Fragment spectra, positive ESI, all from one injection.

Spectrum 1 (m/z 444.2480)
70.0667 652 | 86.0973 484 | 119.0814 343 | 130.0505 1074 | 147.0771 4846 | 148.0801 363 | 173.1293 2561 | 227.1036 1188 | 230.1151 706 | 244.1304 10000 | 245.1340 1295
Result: C19H34N5O7+; most likely C19H33N5O7 as [M+H]+. No structure assigned. (p = 1.00). RT = 1.0 min.
Assigned peaks: 86.0973 C5H12N+; 130.0505 C5H8NO3+; 147.0771 C5H11N2O3+; 173.1293 C8H17N2O2+
Ranked candidates for C19H33N5O7 [M+H]+: CCC(C)C(NC(=O)C(N)CO)C(=O)N1CCCC1C(=O)NC(CCC(N)=O)C(=O)O (in silico) 13%; CC(C)CC(NC(=O)C(N)CO)C(=O)N1CCCC1C(=O)NC(CCC(N)=O)C(=O)O (in silico) 6%; none of these 81%

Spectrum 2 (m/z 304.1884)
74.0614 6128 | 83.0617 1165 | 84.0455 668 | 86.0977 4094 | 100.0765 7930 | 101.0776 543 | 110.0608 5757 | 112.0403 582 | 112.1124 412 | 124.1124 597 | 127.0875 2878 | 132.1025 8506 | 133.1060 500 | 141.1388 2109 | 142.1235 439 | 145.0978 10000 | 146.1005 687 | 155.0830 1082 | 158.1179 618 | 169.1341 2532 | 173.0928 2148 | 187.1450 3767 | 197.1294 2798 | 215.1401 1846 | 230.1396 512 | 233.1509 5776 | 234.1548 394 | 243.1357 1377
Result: C13H26N3O5+; most likely C13H25N3O5 as [M+H]+. No structure assigned. Likely class: Polypeptides. (p = 0.95). RT = 1.1 min.
Assigned peaks: 74.0614 C3H8NO+; 83.0617 C4H7N2+; 84.0455 C4H6NO+; 86.0977 C5H12N+; 100.0765 C5H10NO+; 110.0608 C6H8NO+; 112.0403 C5H6NO2+; 112.1124 C7H14N+; 124.1124 C8H14N+; 127.0875 C6H11N2O+; 132.1025 C6H14NO2+; 141.1388 C8H17N2+; 142.1235 C8H16NO+; 145.0978 C6H13N2O2+; 158.1179 C8H16NO2+; 169.1341 C9H17N2O+; 173.0928 C7H13N2O3+; 187.1450 C9H19N2O2+; 197.1294 C10H17N2O2+; 215.1401 C10H19N2O3+ (C3H7NO2 lost); 230.1396 C11H20NO4+ (C2H6N2O lost); 243.1357 C11H19N2O4+ (C2H7NO lost)
Ranked candidates for C13H25N3O5 [M+H]+: Ala-Thr-Leu, CC(C)CC(NC(=O)C(NC(=O)C(C)N)C(C)O)C(=O)O 10%; Thr-Ala-Leu, CC(C)CC(NC(=O)C(C)NC(=O)C(N)C(C)O)C(=O)O 6%; Ala-Thr-Ile, CCC(C)C(NC(=O)C(NC(=O)C(C)N)C(C)O)C(=O)O 4%; none of these 80%

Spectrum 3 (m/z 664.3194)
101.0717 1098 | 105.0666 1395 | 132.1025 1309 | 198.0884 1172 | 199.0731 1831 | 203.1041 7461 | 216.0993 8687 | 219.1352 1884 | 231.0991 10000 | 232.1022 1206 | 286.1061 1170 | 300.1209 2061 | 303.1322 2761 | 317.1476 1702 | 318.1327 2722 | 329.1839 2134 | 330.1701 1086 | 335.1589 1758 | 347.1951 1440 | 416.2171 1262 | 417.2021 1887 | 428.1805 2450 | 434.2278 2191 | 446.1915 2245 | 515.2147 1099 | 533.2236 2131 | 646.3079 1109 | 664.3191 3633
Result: C26H46N7O13+; most likely C26H45N7O13 as [M+H]+. No structure assigned. Likely class: Carboxylic acids and derivatives. (p = 0.94). RT = 1.1 min.
Assigned peaks: 101.0717 C4H9N2O+; 105.0666 C3H9N2O2+; 132.1025 C6H14NO2+; 417.2021 C15H33N2O11+; 646.3079 C26H44N7O12+ (H2O lost); 664.3191 precursor
Ranked candidates for C26H45N7O13 [M+H]+: CC(C)CC(NC(=O)C(CO)NC(=O)C(CCC(N)=O)NC(=O)C(CO)NC(=O)C(CCC(=O)O)NC(=O)C(N)C(C)O)C(=O)O (in silico) 13%; none of these 87%

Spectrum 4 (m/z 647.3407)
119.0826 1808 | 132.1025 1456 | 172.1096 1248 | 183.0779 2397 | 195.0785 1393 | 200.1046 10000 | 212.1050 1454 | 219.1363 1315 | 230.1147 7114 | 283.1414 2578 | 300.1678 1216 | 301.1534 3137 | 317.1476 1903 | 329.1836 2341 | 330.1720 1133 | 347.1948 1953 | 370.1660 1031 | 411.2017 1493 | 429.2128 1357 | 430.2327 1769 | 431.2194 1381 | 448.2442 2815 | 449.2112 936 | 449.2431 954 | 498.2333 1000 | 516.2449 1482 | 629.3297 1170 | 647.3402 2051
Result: C26H47N8O11+; most likely C26H46N8O11 as [M+H]+. No structure assigned. Likely class: Carboxylic acids and derivatives. (p = 0.94). RT = 1.2 min.
Assigned peaks: 119.0826 C4H11N2O2+; 132.1025 C6H14NO2+; 195.0785 C14H11O+; 212.1050 C14H14NO+; 629.3297 C26H45N8O10+ (H2O lost); 647.3402 precursor
Ranked candidates for C26H46N8O11 [M+H]+: CC(C)CC(NC(=O)C(CO)NC(=O)C(CCC(N)=O)NC(=O)C(NC(=O)C(CCC(N)=O)NC(=O)C(C)N)C(C)O)C(=O)O (in silico) 19%; none of these 81%

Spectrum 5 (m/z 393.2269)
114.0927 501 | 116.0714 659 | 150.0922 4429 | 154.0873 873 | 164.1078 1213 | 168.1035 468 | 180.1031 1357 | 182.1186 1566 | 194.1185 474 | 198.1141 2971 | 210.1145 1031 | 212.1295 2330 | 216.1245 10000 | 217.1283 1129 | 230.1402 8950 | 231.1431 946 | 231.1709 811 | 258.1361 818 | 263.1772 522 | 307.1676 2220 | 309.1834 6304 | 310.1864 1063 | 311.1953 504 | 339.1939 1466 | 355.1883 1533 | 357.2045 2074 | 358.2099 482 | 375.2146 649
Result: C17H33N2O8+; most likely C17H32N2O8 as [M+H]+. No structure assigned. Likely class: Carboxylic acids and derivatives. (p = 0.97). RT = 1.3 min.
Assigned peaks: 114.0927 C6H12NO+; 116.0714 C5H10NO2+; 150.0922 C9H12NO+; 154.0873 C8H12NO2+; 164.1078 C10H14NO+; 180.1031 C10H14NO2+; 182.1186 C10H16NO2+; 194.1185 C11H16NO2+; 231.1709 C11H23N2O3+; 263.1772 C15H23N2O2+; 311.1953 C16H27N2O4+ (CH6O4 lost); 339.1939 C17H27N2O5+ (3 H2O lost); 357.2045 C17H29N2O6+ (2 H2O lost); 375.2146 C17H31N2O7+ (H2O lost)

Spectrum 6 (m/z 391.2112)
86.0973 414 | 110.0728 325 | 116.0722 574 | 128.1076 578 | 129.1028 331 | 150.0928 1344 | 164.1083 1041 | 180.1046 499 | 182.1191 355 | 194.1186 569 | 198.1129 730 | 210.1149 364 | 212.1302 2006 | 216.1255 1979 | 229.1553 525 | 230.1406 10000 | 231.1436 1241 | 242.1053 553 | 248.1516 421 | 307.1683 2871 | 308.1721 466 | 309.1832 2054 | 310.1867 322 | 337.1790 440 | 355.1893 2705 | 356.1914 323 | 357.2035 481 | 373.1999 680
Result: C17H31N2O8+; most likely C17H30N2O8 as [M+H]+. No structure assigned. Likely class: Carboxylic acids and derivatives. (p = 0.92). RT = 1.6 min.
Assigned peaks: 86.0973 C5H12N+; 128.1076 C7H14NO+; 194.1186 C11H16NO2+; 198.1129 C10H16NO3+; 229.1553 C11H21N2O3+; 309.1832 C16H25N2O4+ (CH6O4 lost)
Ranked candidates for C17H30N2O8 [M+H]+: CC(C)CC(NCC(=O)C(O)C(O)C(O)CO)C(=O)N1CCCC1C(=O)O (in silico) 17%; CCC(C)C(NCC(=O)C(O)C(O)C(O)CO)C(=O)N1CCCC1C(=O)O (in silico) 3%; none of these 80%

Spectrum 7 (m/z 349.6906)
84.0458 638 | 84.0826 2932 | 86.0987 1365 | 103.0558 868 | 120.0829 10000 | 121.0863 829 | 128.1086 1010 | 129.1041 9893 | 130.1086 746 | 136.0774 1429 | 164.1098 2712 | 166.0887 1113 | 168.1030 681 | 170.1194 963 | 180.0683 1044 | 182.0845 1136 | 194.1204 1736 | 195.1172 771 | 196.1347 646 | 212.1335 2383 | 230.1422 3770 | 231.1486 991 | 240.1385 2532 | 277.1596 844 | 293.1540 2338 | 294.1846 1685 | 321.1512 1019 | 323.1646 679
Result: Not annotated. RT = 2.4 min

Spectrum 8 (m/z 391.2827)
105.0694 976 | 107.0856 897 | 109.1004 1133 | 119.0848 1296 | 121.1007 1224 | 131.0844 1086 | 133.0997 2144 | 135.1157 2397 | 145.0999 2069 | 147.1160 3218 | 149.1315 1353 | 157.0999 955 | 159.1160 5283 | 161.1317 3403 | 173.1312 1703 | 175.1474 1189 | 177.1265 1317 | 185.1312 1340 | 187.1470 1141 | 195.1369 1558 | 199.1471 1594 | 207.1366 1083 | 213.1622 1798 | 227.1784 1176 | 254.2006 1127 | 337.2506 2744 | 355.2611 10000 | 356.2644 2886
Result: C24H39O4+; most likely C24H38O4 as [M+H]+. No structure assigned. Likely class: Steroids and steroid derivatives. (p = 0.81). RT = 4.8 min.
Assigned peaks: 105.0694 C8H9+; 107.0856 C8H11+; 109.1004 C8H13+; 119.0848 C9H11+; 121.1007 C9H13+; 131.0844 C10H11+; 133.0997 C10H13+; 135.1157 C10H15+; 145.0999 C11H13+; 147.1160 C11H15+; 149.1315 C11H17+; 157.0999 C12H13+; 159.1160 C12H15+; 161.1317 C12H17+; 173.1312 C13H17+; 175.1474 C13H19+; 177.1265 C12H17O+; 185.1312 C14H17+; 187.1470 C14H19+; 195.1369 C12H19O2+; 199.1471 C15H19+; 207.1366 C13H19O2+; 213.1622 C16H21+; 227.1784 C17H23+; 337.2506 C24H33O+ (3 H2O lost); 355.2611 C24H35O2+ (2 H2O lost)
Ranked candidates: CC(CCC(=O)O)C1CCC2C3CC(=O)C4CC(O)CCC4(C)C3CCC12C as [M+H]+ 16%; 3beta,7beta-Dihydroxychol-5-en-24-oic Acid, CC(CCC(=O)O)C1CCC2C3C(O)C=C4CC(O)CCC4(C)C3CCC12C as [M+H]+ 6%; Muricholic acid, CC(CCC(=O)O)C1CCC2C3C(O)C(O)C4CC(O)CCC4(C)C3CCC12C as [M+H-H2O]+ 4%; 12alpha-hydroxy-3-oxo-5beta-cholan-24-oate, CC(CCC(=O)O)C1CCC2C3CCC4CC(=O)CCC4(C)C3CC(O)C12C as [M+H]+ 4%; none of these 70%

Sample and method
Sample origin: Mus musculus
MS platform: impact
Run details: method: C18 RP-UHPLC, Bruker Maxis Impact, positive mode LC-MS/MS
Keywords: GNPS, Metabolomics, mus musculus
